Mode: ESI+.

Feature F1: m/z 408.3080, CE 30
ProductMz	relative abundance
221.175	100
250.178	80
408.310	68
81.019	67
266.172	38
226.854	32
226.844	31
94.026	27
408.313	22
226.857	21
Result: No confident match or formula.

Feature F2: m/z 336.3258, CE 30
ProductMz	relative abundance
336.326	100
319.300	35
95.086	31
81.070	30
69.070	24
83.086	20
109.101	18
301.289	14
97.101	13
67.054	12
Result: Fragments: 319.300 C22H39O+, 109.101 C8H13+, 95.086 C7H11+, 83.086 C6H11+, 81.070 C6H9+, 69.070 C5H9+. The ion is C22H42NO+. Confidence 0.99.

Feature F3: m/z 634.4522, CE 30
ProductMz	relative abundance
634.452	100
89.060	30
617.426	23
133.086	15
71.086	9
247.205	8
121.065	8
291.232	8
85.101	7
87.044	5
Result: Neutral losses: H3N (ammonia) to 617.426. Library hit: Nonoxynol-9; C33H60O10; [M+NH4]+; CCCCCCCCCc1ccc(OCCOCCOCCOCCOCCOCCOCCOCCOCCO)cc1. Class: Phenol ethers.

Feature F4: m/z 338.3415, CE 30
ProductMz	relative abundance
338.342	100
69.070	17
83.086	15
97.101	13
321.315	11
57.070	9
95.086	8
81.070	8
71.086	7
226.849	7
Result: Main product ions: 83.086 C6H11+, 69.070 C5H9+. The ion is C22H44NO+. Likely class: Fatty Acyls. Confidence 1.00.

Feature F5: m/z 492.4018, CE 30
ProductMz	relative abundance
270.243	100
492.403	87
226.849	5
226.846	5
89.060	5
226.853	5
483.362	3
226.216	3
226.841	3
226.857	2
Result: C28H55NNaO4+; most likely C28H55NO4 as [M+Na]+. No structure assigned. Likely class: Fatty Acyls. This ion alone may not settle the call. Confidence 0.93.

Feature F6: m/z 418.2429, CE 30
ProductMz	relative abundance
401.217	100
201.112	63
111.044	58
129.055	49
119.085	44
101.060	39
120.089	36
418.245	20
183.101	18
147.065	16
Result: Assigned ions: 401.217 C20H33O8+, 201.112 C10H17O4+. The ion is C20H36NO8+. Confidence 1.00.

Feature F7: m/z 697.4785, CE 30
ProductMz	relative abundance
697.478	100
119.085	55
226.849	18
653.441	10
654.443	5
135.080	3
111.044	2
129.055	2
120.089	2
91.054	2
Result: No confident match or formula.

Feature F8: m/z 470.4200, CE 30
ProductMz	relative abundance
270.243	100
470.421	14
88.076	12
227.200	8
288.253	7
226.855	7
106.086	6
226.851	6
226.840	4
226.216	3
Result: The ion is C28H56NO4+. Likely class: Fatty Acyls. Confidence 1.00.

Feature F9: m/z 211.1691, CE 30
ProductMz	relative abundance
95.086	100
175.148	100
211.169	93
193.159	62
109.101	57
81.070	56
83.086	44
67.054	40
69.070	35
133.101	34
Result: Fragments: 193.159 C13H21O+, 175.148 C13H19+, 95.086 C7H11+. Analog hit: 12-Hydroxy lauric acid | O=C(O)CCCCCCCCCCCO | [M+H-H2O]+ | delta +12.0000 | +C. That gives C13H23O2+.

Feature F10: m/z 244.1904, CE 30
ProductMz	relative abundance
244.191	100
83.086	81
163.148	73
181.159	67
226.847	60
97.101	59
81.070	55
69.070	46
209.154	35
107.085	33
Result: The ion is C13H26NO3+. Confidence 1.00.

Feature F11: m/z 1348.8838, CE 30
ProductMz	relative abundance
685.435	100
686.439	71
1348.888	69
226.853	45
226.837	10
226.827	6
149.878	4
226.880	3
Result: No confident match or formula.

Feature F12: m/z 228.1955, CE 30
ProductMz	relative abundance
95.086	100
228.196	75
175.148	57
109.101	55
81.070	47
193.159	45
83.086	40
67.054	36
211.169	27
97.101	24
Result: The ion is C13H26NO2+. Likely class: Fatty Acyls. Confidence 1.00.

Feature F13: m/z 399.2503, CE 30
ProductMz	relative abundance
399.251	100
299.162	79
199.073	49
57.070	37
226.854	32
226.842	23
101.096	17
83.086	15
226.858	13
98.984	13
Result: Assigned ions: 299.162 C12H28O6P+, 199.073 C6H16O5P+, 101.096 C6H13O+, 57.070 C4H9+. [M+H]+ of C18H39O7P. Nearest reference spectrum Tri(butoxyethyl)phosphate, O(CCCC)CCOP(=O)(OCCOCCCC)OCCOCCCC; the fit is partial, so an isomer is as likely. (Organic phosphoric acids and derivatives).

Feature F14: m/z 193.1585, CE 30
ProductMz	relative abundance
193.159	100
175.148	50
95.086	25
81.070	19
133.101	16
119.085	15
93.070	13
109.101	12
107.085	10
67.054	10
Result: Peaks explained: 175.148 C13H19+, 133.101 C10H13+, 119.085 C9H11+, 95.086 C7H11+, 93.070 C7H9+, 81.070 C6H9+. Level 3: related to the [M+H-2H2O]+ ion of 12-Hydroxy lauric acid, O=C(O)CCCCCCCCCCCO, with +C (+12.0000 Da). That gives C13H21O+. Possibly an in-source product of F9.

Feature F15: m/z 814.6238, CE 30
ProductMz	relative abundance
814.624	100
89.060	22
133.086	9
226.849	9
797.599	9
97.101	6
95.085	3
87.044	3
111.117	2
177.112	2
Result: Fragments: 133.086 C6H13O3+, 89.060 C4H9O2+. C42H88NO13+; most likely C42H84O13 as [M+NH4]+. No structure assigned. Likely class: Organooxygen compounds. Confidence 0.91.
Structure candidates for C42H84O13 [M+NH4]+, most likely first: CCCCCCCCC=CCCCCCCCCOCCOCCOCCOCCOCCOCCOCCOCCOCCOCCOCCOCCO (in silico) 0.14; something else 0.86

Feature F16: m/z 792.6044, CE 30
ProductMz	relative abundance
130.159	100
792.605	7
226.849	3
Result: Unassigned.

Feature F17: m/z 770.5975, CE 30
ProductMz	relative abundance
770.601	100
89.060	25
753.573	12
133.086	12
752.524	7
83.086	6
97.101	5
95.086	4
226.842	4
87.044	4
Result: Fragments: 753.573 C40H81O12+, 133.086 C6H13O3+, 97.101 C7H13+, 95.086 C7H11+, 89.060 C4H9O2+, 83.086 C6H11+. C40H84NO12+; most likely C40H80O12 as [M+NH4]+. No structure assigned. Likely class: Organooxygen compounds. Confidence 0.94.
Structure candidates for C40H80O12 [M+NH4]+, most likely first: CCCCCCCCC=CCCCCCCCCOCCOCCOCCOCCOCCOCCOCCOCCOCCOCCOCCO (in silico) 0.20; something else 0.80

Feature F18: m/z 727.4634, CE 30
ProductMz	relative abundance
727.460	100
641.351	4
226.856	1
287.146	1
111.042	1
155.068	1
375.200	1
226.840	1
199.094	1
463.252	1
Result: Unknown.

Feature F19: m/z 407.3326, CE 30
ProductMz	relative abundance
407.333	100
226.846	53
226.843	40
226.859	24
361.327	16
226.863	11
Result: Unknown.

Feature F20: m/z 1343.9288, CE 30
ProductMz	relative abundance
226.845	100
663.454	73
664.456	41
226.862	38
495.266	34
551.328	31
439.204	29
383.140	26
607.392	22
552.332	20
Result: No annotation.

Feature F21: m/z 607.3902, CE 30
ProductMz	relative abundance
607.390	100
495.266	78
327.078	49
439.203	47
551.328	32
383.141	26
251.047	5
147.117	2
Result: Main product ions: 495.266 C30H40O4P+, 327.078 C18H16O4P+. C38H56O4P+; most likely C38H55O4P as [M+H]+. No structure assigned. Likely class: Organic phosphoric acids and derivatives. Confidence 0.97.
Structure candidates for C38H55O4P [M+H]+, most likely first: CC(C)(C)c1ccc(OP(=O)(Oc2ccc(C(C)(C)C)cc2C(C)(C)C)Oc2ccc(C(C)(C)C)cc2C(C)(C)C)cc1 (in silico) 0.15; (2-tert-butylphenyl) bis(2,4-ditert-butylphenyl) phosphate, CC(C)(C)c1ccc(OP(=O)(Oc2ccccc2C(C)(C)C)Oc2ccc(C(C)(C)C)cc2C(C)(C)C)c(C(C)(C)C)c1 0.14; something else 0.71

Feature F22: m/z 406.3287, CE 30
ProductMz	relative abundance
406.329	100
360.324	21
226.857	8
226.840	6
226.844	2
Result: The ion is C23H45NNaO3+. This ion alone may not settle the call. Confidence 0.93.

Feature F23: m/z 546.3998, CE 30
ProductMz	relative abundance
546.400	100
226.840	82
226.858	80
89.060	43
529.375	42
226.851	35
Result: No annotation.

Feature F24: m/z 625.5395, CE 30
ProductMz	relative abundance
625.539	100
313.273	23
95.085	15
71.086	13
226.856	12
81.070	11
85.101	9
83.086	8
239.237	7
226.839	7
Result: Main product ions: 313.273 C19H37O3+, 95.085 C7H11+, 71.086 C5H11+. The ion is C38H73O6+. Confidence 0.97.

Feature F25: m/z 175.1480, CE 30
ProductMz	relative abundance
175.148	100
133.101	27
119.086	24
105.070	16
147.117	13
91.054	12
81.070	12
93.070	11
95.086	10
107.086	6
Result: Assigned ions: 133.101 C10H13+, 119.086 C9H11+, 105.070 C8H9+. The ion is C13H19+. Confidence 1.00.
Structure candidates for C13H20O [M+H-H2O]+, most likely first: 2,5,5-trimethyl-1,3,6,7-tetrahydronaphthalen-2-ol, CC1(O)CC=C2C(=CCCC2(C)C)C1 0.12; CC1=CC2=CC(O)CC(C)(C)C2CC1 (in silico) 0.03; something else 0.85

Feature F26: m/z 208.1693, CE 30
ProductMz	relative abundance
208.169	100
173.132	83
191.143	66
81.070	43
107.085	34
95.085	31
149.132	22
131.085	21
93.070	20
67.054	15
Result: Main product ions: 191.143 C13H19O+, 173.132 C13H17+, 149.132 C11H17+, 107.085 C8H11+, 95.085 C7H11+, 81.070 C6H9+. The ion is C13H22NO+. Confidence 0.99.

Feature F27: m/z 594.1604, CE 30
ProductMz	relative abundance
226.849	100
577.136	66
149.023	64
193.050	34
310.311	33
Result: No confident match or formula.

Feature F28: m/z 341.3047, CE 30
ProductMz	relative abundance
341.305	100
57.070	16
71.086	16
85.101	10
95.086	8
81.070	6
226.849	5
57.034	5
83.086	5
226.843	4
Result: The ion is C21H41O3+. Likely class: Glycerolipids. Possibly formed in the source. Confidence 1.00.

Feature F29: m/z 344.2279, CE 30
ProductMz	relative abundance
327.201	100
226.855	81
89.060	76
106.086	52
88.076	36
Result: Fragments: 327.201 C14H31O8+, 89.060 C4H9O2+. The ion is C14H34NO8+. Likely class: Organooxygen compounds. Confidence 0.92.

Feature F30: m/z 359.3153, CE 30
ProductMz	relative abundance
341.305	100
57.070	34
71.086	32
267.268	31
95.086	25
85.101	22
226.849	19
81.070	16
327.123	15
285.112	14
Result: Tentative: MG 18:0 (C21H42O4, [M+H]+). Compound class: monoacylglycerol.
